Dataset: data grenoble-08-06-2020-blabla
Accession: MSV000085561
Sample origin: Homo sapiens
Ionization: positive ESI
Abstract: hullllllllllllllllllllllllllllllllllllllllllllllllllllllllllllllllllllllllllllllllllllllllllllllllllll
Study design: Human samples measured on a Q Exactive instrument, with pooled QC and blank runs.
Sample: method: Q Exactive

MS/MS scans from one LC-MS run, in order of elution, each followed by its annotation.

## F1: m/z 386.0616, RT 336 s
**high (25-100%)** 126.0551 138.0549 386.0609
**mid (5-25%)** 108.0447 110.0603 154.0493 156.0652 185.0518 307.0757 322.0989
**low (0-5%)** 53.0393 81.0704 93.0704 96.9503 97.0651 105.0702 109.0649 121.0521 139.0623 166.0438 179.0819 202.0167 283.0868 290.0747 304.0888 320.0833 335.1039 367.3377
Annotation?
Ion C15H14F2N3O5S+, likely [M+H]+ of C15H13F2N3O5S; structure open. Estimated probability 0.93.
Ranked candidates for C15H13F2N3O5S [M+H]+: COc1c(CS(=O)(=O)c2nc3ccc(OC(F)F)cc3[nH]2)[nH]ccc1=O (in silico), p=0.18; other, p=0.82
Peak formulas, by exact mass: 53.0393 = C4H5+; 81.0704 = C6H9+; 97.0651 = C6H9O+; 105.0702 = C8H9+; 108.0447 = C6H6NO+; 109.0649 = C7H9O+; 110.0603 = C6H8NO+; 121.0521 = C7H7NO+•; 126.0551 = C6H8NO2+; 138.0549 = C7H8NO2+; 179.0819 = C9H11N2O2+; 290.0747 = C14H10F2N3O2+; 386.0609 = precursor

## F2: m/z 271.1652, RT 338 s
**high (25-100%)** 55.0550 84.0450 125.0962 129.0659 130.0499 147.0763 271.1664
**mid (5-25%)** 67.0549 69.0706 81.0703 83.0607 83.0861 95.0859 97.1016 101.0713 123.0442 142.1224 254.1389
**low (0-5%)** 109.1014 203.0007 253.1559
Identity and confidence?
Ion C13H23N2O4+, likely [M+H]+ of C13H22N2O4; structure open. Likely class: Carboxylic acids and derivatives. Estimated probability 0.90.
Peak formulas, by exact mass: 55.0550 = C4H7+; 67.0549 = C5H7+; 69.0706 = C5H9+; 81.0703 = C6H9+; 83.0607 = C4H7N2+; 83.0861 = C6H11+; 84.0450 = C4H6NO+; 95.0859 = C7H11+; 97.1016 = C7H13+; 101.0713 = C4H9N2O+; 109.1014 = C8H13+; 123.0442 = C7H7O2+; 125.0962 = C8H13O+; 129.0659 = C5H9N2O2+; 130.0499 = C5H8NO3+; 142.1224 = C8H16NO+; 147.0763 = C5H11N2O3+; 253.1559 = C13H21N2O3+; 254.1389 = C13H20NO4+; 271.1664 = precursor

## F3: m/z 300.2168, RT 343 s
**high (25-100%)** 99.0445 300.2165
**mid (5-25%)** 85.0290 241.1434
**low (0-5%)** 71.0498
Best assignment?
Composition C16H30NO4+; not identified further. Likely class: Fatty Acyls. Estimated probability 1.00.
Ranked candidates for C16H30NO4 [M]+: [4-carboxy-3-[(E)-oct-2-enoyl]oxybutyl]-trimethylazanium, CCCCCC=CC(=O)OC(CC[N+](C)(C)C)CC(=O)O, p=0.24; other, p=0.76
Peak formulas, by exact mass: 71.0498 = C4H7O+; 85.0290 = C4H5O2+; 99.0445 = C5H7O2+; 241.1434 = C13H21O4+; 300.2165 = precursor

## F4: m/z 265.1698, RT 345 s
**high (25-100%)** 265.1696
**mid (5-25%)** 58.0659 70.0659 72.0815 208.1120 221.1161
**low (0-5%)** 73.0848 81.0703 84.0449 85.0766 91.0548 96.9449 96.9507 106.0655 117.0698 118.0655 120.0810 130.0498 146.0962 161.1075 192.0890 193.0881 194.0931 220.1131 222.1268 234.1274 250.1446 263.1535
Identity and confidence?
Ion C18H21N2+, likely [M+H]+ of C18H20N2; structure open. Estimated probability 0.90.
Ranked candidates for C18H20N2 [M+H]+: [CH2-][NH+]1CCN2c3ccccc3Cc3ccccc3C2C1 (in silico), p=0.18; other, p=0.82
Peak formulas, by exact mass: 58.0659 = C3H8N+; 70.0659 = C4H8N+; 72.0815 = C4H10N+; 81.0703 = C6H9+; 85.0766 = C4H9N2+; 91.0548 = C7H7+; 106.0655 = C7H8N+; 117.0698 = C9H9+; 118.0655 = C8H8N+; 120.0810 = C8H10N+; 146.0962 = C10H12N+; 161.1075 = C10H13N2+; 208.1120 = C15H14N+; 220.1131 = C16H14N+; 265.1696 = precursor

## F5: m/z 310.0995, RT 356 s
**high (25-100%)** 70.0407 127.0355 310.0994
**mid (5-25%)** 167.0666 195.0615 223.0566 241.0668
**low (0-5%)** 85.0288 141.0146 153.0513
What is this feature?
Ion C14H14F2N3O3+, likely [M+H]+ of C14H13F2N3O3; structure open. Likely class: Benzene and substituted derivatives. Estimated probability 0.91.
Ranked candidates for C14H13F2N3O3 [M+H]+: O=C(O)C1COC(Cn2cncn2)(c2ccc(F)cc2F)C1 (in silico), p=0.19; O=C(O)C1(C(O)(Cn2cncn2)c2ccc(F)cc2F)CC1, p=0.05; other, p=0.76
Peak formulas, by exact mass: 85.0288 = C4H5O2+; 127.0355 = C7H5F2+; 153.0513 = C9H7F2+; 167.0666 = C10H9F2+; 195.0615 = C11H9F2O+; 223.0566 = C12H9F2O2+; 241.0668 = C10H9F2N3O2+•; 310.0994 = precursor

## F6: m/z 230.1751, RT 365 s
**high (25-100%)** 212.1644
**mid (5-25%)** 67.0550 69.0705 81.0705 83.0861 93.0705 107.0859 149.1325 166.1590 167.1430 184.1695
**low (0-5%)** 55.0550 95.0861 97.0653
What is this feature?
Ion C12H24NO3+, likely [M+H]+ of C12H23NO3; structure open. Estimated probability 0.97.
Ranked candidates for C12H23NO3 [M+H]+: 12-amino-12-oxododecanoic acid, NC(=O)CCCCCCCCCCC(=O)O (in silico), p=0.21; other, p=0.79
Peak formulas, by exact mass: 55.0550 = C4H7+; 67.0550 = C5H7+; 69.0705 = C5H9+; 81.0705 = C6H9+; 83.0861 = C6H11+; 93.0705 = C7H9+; 95.0861 = C7H11+; 97.0653 = C6H9O+; 107.0859 = C8H11+; 149.1325 = C11H17+; 166.1590 = C11H20N+; 167.1430 = C11H19O+; 184.1695 = C11H22NO+; 212.1644 = C12H22NO2+

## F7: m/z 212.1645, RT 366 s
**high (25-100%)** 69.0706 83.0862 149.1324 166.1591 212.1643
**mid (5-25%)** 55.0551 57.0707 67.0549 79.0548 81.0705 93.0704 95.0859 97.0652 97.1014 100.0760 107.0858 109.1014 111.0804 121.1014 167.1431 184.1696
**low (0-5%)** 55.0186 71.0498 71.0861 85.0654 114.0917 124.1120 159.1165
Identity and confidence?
Composition C12H22NO2+; not identified further. Estimated probability 1.00.
Ranked candidates: azacyclotridecane-2,13-dione, O=C1CCCCCCCCCCC(=O)N1 as [M+H]+, p=0.16; 12-amino-12-oxododecanoic acid, NC(=O)CCCCCCCCCCC(=O)O as [M+H-H2O]+ (in silico), p=0.09; other, p=0.75
Peak formulas, by exact mass: 55.0186 = C3H3O+; 55.0551 = C4H7+; 57.0707 = C4H9+; 67.0549 = C5H7+; 69.0706 = C5H9+; 71.0498 = C4H7O+; 71.0861 = C5H11+; 79.0548 = C6H7+; 81.0705 = C6H9+; 83.0862 = C6H11+; 85.0654 = C5H9O+; 93.0704 = C7H9+; 95.0859 = C7H11+; 97.0652 = C6H9O+; 97.1014 = C7H13+; 100.0760 = C5H10NO+; 107.0858 = C8H11+; 109.1014 = C8H13+; 111.0804 = C7H11O+; 114.0917 = C6H12NO+; 121.1014 = C9H13+; 124.1120 = C8H14N+; 149.1324 = C11H17+; 159.1165 = C12H15+; 166.1591 = C11H20N+; 167.1431 = C11H19O+; 184.1696 = C11H22NO+; 212.1643 = precursor

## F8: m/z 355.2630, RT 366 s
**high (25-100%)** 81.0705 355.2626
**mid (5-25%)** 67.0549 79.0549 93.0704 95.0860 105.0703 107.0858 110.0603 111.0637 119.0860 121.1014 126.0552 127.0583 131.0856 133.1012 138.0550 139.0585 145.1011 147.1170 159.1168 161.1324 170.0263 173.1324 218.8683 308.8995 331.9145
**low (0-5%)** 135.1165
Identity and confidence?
Composition C24H35O2+; not identified further. Estimated probability 0.99.
Peak formulas, by exact mass: 67.0549 = C5H7+; 79.0549 = C6H7+; 81.0705 = C6H9+; 93.0704 = C7H9+; 95.0860 = C7H11+; 105.0703 = C8H9+; 107.0858 = C8H11+; 119.0860 = C9H11+; 121.1014 = C9H13+; 131.0856 = C10H11+; 133.1012 = C10H13+; 135.1165 = C10H15+; 145.1011 = C11H13+; 147.1170 = C11H15+; 159.1168 = C12H15+; 161.1324 = C12H17+; 173.1324 = C13H17+; 355.2626 = precursor

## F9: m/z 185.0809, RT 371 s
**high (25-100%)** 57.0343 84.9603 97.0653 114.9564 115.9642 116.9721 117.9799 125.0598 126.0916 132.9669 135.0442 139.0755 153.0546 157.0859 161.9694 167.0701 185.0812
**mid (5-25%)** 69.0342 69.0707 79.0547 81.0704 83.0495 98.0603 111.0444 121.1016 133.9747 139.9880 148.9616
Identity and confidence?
Composition C9H13O4+; not identified further. Estimated probability 0.99.
Peak formulas, by exact mass: 57.0343 = C3H5O+; 69.0342 = C4H5O+; 69.0707 = C5H9+; 79.0547 = C6H7+; 81.0704 = C6H9+; 83.0495 = C5H7O+; 97.0653 = C6H9O+; 111.0444 = C6H7O2+; 125.0598 = C7H9O2+; 135.0442 = C8H7O2+; 139.0755 = C8H11O2+; 153.0546 = C8H9O3+; 157.0859 = C8H13O3+; 167.0701 = C9H11O3+; 185.0812 = precursor

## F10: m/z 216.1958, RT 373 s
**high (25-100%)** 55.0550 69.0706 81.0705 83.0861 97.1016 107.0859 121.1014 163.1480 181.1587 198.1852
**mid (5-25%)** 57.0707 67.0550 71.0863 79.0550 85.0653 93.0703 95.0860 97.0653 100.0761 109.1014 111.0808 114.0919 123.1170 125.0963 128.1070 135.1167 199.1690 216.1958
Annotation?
Composition C12H26NO2+; not identified further. Estimated probability 1.00.
Peak formulas, by exact mass: 55.0550 = C4H7+; 57.0707 = C4H9+; 67.0550 = C5H7+; 69.0706 = C5H9+; 71.0863 = C5H11+; 79.0550 = C6H7+; 81.0705 = C6H9+; 83.0861 = C6H11+; 85.0653 = C5H9O+; 93.0703 = C7H9+; 95.0860 = C7H11+; 97.0653 = C6H9O+; 97.1016 = C7H13+; 100.0761 = C5H10NO+; 107.0859 = C8H11+; 109.1014 = C8H13+; 111.0808 = C7H11O+; 114.0919 = C6H12NO+; 121.1014 = C9H13+; 123.1170 = C9H15+; 128.1070 = C7H14NO+; 135.1167 = C10H15+; 163.1480 = C12H19+; 181.1587 = C12H21O+; 198.1852 = C12H24NO+; 199.1690 = C12H23O2+; 216.1958 = precursor

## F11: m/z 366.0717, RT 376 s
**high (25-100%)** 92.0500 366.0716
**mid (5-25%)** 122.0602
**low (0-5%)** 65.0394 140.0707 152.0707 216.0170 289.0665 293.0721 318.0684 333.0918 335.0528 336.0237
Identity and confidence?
Composition C16H14F2N3O3S+; not identified further. Estimated probability 1.00.
Peak formulas, by exact mass: 122.0602 = C7H8NO+; 140.0707 = C7H10NO2+; 152.0707 = C8H10NO2+; 366.0716 = precursor

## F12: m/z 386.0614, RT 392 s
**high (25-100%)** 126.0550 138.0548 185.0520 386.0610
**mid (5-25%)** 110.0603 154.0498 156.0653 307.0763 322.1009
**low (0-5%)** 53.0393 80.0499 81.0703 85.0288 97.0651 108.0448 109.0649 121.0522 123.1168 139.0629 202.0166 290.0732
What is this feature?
Ion C15H14F2N3O5S+, likely [M+H]+ of C15H13F2N3O5S; structure open. Estimated probability 0.95.
Ranked candidates for C15H13F2N3O5S [M+H]+: COc1c(CS(=O)(=O)c2nc3ccc(OC(F)F)cc3[nH]2)[nH]ccc1=O (in silico), p=0.18; other, p=0.82
Peak formulas, by exact mass: 53.0393 = C4H5+; 80.0499 = C5H6N+; 81.0703 = C6H9+; 85.0288 = C4H5O2+; 97.0651 = C6H9O+; 108.0448 = C6H6NO+; 109.0649 = C7H9O+; 110.0603 = C6H8NO+; 121.0522 = C7H7NO+•; 126.0550 = C6H8NO2+; 138.0548 = C7H8NO2+; 322.1009 = C15H14F2N3O3+; 386.0610 = precursor

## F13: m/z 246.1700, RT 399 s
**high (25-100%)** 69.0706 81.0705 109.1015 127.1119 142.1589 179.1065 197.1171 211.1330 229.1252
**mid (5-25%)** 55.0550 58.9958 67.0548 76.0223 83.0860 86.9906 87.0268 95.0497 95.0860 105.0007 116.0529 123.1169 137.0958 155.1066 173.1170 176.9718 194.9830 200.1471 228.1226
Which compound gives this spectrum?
Composition C12H24NO4+; not identified further. Estimated probability 0.99.
Peak formulas, by exact mass: 55.0550 = C4H7+; 67.0548 = C5H7+; 69.0706 = C5H9+; 81.0705 = C6H9+; 83.0860 = C6H11+; 95.0497 = C6H7O+; 95.0860 = C7H11+; 109.1015 = C8H13+; 123.1169 = C9H15+; 127.1119 = C8H15O+; 137.0958 = C9H13O+; 155.1066 = C9H15O2+; 173.1170 = C9H17O3+; 179.1065 = C11H15O2+; 197.1171 = C11H17O3+; 211.1330 = C12H19O3+

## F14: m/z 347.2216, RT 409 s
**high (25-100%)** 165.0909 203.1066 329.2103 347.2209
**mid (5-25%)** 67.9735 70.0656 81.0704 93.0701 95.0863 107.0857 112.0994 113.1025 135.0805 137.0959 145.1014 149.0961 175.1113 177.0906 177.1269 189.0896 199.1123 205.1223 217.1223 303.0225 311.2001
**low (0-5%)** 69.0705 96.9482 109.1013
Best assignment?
Composition C21H31O4+; not identified further. Estimated probability 0.99.
Ranked candidates for C21H30O4 [M+H]+: Cc1c(C)c2c(c(C)c1O)C=CC(C)(CCCC(C)CCC(=O)O)O2 (in silico), p=0.12; CCOC(=O)C(C)=CCCC1(C)CCc2c(C)c(O)c(C)c(C)c2O1, p=0.12; CC(=O)Oc1c(C)c(C)c2c(c1C)CCC(C)(CCCC1(C)CO1)O2, p=0.07; other, p=0.69
Peak formulas, by exact mass: 69.0705 = C5H9+; 81.0704 = C6H9+; 93.0701 = C7H9+; 95.0863 = C7H11+; 107.0857 = C8H11+; 109.1013 = C8H13+; 135.0805 = C9H11O+; 137.0959 = C9H13O+; 145.1014 = C11H13+; 149.0961 = C10H13O+; 165.0909 = C10H13O2+; 199.1123 = C14H15O+; 203.1066 = C13H15O2+; 205.1223 = C13H17O2+; 217.1223 = C14H17O2+; 347.2209 = precursor

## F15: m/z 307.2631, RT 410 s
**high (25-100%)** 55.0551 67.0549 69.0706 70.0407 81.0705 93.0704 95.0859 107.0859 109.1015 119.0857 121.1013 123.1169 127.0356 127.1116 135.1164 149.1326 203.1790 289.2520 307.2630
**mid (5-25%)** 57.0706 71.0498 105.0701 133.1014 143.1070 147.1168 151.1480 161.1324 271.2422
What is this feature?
Composition C20H35O2+; not identified further. Estimated probability 1.00.
Peak formulas, by exact mass: 55.0551 = C4H7+; 57.0706 = C4H9+; 67.0549 = C5H7+; 69.0706 = C5H9+; 71.0498 = C4H7O+; 81.0705 = C6H9+; 93.0704 = C7H9+; 95.0859 = C7H11+; 105.0701 = C8H9+; 107.0859 = C8H11+; 109.1015 = C8H13+; 119.0857 = C9H11+; 121.1013 = C9H13+; 123.1169 = C9H15+; 127.1116 = C8H15O+; 133.1014 = C10H13+; 135.1164 = C10H15+; 143.1070 = C8H15O2+; 147.1168 = C11H15+; 149.1326 = C11H17+; 151.1480 = C11H19+; 161.1324 = C12H17+; 271.2422 = C20H31+; 307.2630 = precursor

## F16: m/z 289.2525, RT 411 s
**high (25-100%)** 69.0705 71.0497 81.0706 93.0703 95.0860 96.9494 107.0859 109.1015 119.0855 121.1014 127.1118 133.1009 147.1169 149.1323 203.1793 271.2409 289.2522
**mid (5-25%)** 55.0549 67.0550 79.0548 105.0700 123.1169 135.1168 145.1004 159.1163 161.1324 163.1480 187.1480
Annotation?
Composition C20H33O+; not identified further. Estimated probability 1.00.
Peak formulas, by exact mass: 55.0549 = C4H7+; 67.0550 = C5H7+; 69.0705 = C5H9+; 71.0497 = C4H7O+; 79.0548 = C6H7+; 81.0706 = C6H9+; 93.0703 = C7H9+; 95.0860 = C7H11+; 105.0700 = C8H9+; 107.0859 = C8H11+; 109.1015 = C8H13+; 119.0855 = C9H11+; 121.1014 = C9H13+; 123.1169 = C9H15+; 127.1118 = C8H15O+; 133.1009 = C10H13+; 135.1168 = C10H15+; 147.1169 = C11H15+; 149.1323 = C11H17+; 161.1324 = C12H17+; 163.1480 = C12H19+; 187.1480 = C14H19+; 203.1793 = C15H23+; 289.2522 = precursor

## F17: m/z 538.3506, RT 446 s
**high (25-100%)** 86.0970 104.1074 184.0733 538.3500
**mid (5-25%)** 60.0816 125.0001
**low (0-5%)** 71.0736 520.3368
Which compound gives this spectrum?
[M+H]+ of LPC 18:1;O, C26H52NO8P. Estimated probability 0.90.
Peak formulas, by exact mass: 60.0816 = C3H10N+; 86.0970 = C5H12N+; 104.1074 = C5H14NO+; 125.0001 = C2H6O4P+; 184.0733 = C5H15NO4P+; 538.3500 = precursor

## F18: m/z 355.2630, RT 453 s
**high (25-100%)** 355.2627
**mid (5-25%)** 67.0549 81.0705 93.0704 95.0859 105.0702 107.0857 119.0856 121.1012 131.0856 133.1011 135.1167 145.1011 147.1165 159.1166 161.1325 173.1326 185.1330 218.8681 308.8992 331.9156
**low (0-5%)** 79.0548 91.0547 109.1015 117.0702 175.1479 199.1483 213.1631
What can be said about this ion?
Composition C24H35O2+; not identified further. Likely class: Steroids and steroid derivatives. Estimated probability 1.00.
Ranked candidates for C24H38O4 [M+H-2H2O]+: Apocholic acid, CC(CCC(=O)O)C1CCC2=C3CCC4CC(O)CCC4(C)C3CC(O)C21C, p=0.22; CC(CCC(=O)O)C1CCC2C3C(O)CC4CCC=CC4(C)C3CC(O)C12C, p=0.11; other, p=0.67
Peak formulas, by exact mass: 67.0549 = C5H7+; 79.0548 = C6H7+; 81.0705 = C6H9+; 91.0547 = C7H7+; 93.0704 = C7H9+; 95.0859 = C7H11+; 105.0702 = C8H9+; 107.0857 = C8H11+; 109.1015 = C8H13+; 117.0702 = C9H9+; 119.0856 = C9H11+; 121.1012 = C9H13+; 131.0856 = C10H11+; 133.1011 = C10H13+; 135.1167 = C10H15+; 145.1011 = C11H13+; 147.1165 = C11H15+; 159.1166 = C12H15+; 161.1325 = C12H17+; 173.1326 = C13H17+; 175.1479 = C13H19+; 185.1330 = C14H17+; 199.1483 = C15H19+; 355.2627 = precursor

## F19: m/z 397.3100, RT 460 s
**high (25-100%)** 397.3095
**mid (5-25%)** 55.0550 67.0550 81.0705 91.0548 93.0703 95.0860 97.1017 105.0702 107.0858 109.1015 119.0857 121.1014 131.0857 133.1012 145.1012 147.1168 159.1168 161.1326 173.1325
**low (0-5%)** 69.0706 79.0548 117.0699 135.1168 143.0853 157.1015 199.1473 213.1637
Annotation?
Composition C27H41O2+; not identified further. Likely class: Steroids and steroid derivatives. Estimated probability 1.00.
Ranked candidates: 3beta,7alpha-Dihydroxy-5-cholestenoate, CC(CCCC(C)C1CCC2C3C(O)C=C4CC(O)CCC4(C)C3CCC12C)C(=O)O as [M+H-2H2O]+, p=0.22; CC(CCCC(C)C1CCC2C3C=CC4=CC(O)CCC4(C)C3CCC12C)C(=O)O as [M+H-H2O]+, p=0.04; 3beta,4beta-dihydroxycholest-5-en-26-oate, CC(CCCC(C)C1CCC2C3CC=C4C(O)C(O)CCC4(C)C3CCC12C)C(=O)O as [M+H-2H2O]+, p=0.04; other, p=0.70
Peak formulas, by exact mass: 55.0550 = C4H7+; 67.0550 = C5H7+; 69.0706 = C5H9+; 79.0548 = C6H7+; 81.0705 = C6H9+; 91.0548 = C7H7+; 93.0703 = C7H9+; 95.0860 = C7H11+; 97.1017 = C7H13+; 105.0702 = C8H9+; 107.0858 = C8H11+; 109.1015 = C8H13+; 117.0699 = C9H9+; 119.0857 = C9H11+; 121.1014 = C9H13+; 131.0857 = C10H11+; 133.1012 = C10H13+; 135.1168 = C10H15+; 143.0853 = C11H11+; 145.1012 = C11H13+; 147.1168 = C11H15+; 157.1015 = C12H13+; 159.1168 = C12H15+; 161.1326 = C12H17+; 173.1325 = C13H17+; 213.1637 = C16H21+; 397.3095 = precursor

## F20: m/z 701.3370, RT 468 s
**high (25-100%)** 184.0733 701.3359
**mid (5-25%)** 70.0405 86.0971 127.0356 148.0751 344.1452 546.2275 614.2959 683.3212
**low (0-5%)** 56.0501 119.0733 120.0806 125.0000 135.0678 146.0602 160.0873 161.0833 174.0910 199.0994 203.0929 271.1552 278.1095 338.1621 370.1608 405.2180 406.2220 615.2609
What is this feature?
Level 4: C37H42F2N8O4 | [M+H]+.
Peak formulas, by exact mass: 56.0501 = C3H6N+; 86.0971 = C5H12N+; 120.0806 = C8H10N+; 127.0356 = C7H5F2+; 146.0602 = C9H8NO+; 160.0873 = C9H10N3+; 184.0733 = C4H11FN3O4+; 203.0929 = C10H11N4O+; 278.1095 = C17H13FN3+; 338.1621 = C18H20N5O2+; 406.2220 = C18H28N7O4+; 614.2959 = C35H38F2N5O3+; 701.3359 = precursor
